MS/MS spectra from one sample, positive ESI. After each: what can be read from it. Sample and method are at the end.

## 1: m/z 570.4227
72.081	0.27 [C4H10N+]
86.096	1.00 [C5H12N+]
87.100	0.04
147.044	0.07 [C9H7O2+]
185.165	0.34 [C10H21N2O+]
199.180	0.66 [C11H23N2O+]
200.184	0.07
213.160	0.27 [C11H21N2O2+]
227.175	0.88 [C12H23N2O2+]
228.179	0.12
245.186	0.12 [C12H25N2O3+]
326.243	0.39 [C17H32N3O3+]
327.248	0.07
344.254	0.04 [C17H34N3O4+]
Assignment: C29H56N5O6+; most likely C29H55N5O6 as [M+H]+. No structure assigned. (p = 0.99). Retention 3.3 min.

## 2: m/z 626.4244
70.065	0.35 [C4H8N+]
86.097	1.00 [C5H12N+]
115.087	0.51 [C5H11N2O+]
120.081	0.15 [C8H10N+]
127.039	0.27 [C6H7O3+]
157.133	0.21 [C8H17N2O+]
185.129	0.31 [C9H17N2O2+]
198.124	0.15 [C9H16N3O2+]
199.180	0.38 [C11H23N2O+]
215.139	0.14 [C10H19N2O3+]
216.134	0.31 [C9H18N3O3+]
227.176	0.54 [C12H23N2O2+]
298.212	0.29 [C15H28N3O3+]
626.425	0.34 [precursor]
Assignment: C30H56N7O7+; most likely C30H55N7O7 as [M+H]+. No structure assigned. Likely class: Carboxylic acids and derivatives. (p = 0.97). Retention 3.3 min.

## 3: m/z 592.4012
70.065	0.16 [C4H8N+]
72.081	0.11 [C4H10N+]
83.049	0.14 [C5H7O+]
84.081	0.12 [C5H10N+]
86.097	0.24 [C5H12N+]
116.071	0.07 [C5H10NO2+]
120.081	0.12 [C8H10N+]
122.027	0.16
151.039	1.00 [C8H7O3+]
177.054	0.12 [C10H9O3+]
301.107	0.23
366.236	0.18
479.319	0.17 [C23H44N4NaO5+ (C6H11NO lost)]
592.407	0.37 [precursor]
Assignment: C29H55N5NaO6+; most likely C29H55N5O6 as [M+Na]+. No structure assigned. Another ion of the same compound would help confirm this. (p = 0.91). Retention 3.3 min.

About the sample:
Source: Mus musculus
Mass spectrometer: Q Exactive
Preparation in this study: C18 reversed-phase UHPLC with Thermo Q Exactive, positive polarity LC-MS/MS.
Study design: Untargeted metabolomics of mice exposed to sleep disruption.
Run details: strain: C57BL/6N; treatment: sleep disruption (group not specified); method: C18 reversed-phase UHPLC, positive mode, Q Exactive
Study: ONR MouseStudy
Repository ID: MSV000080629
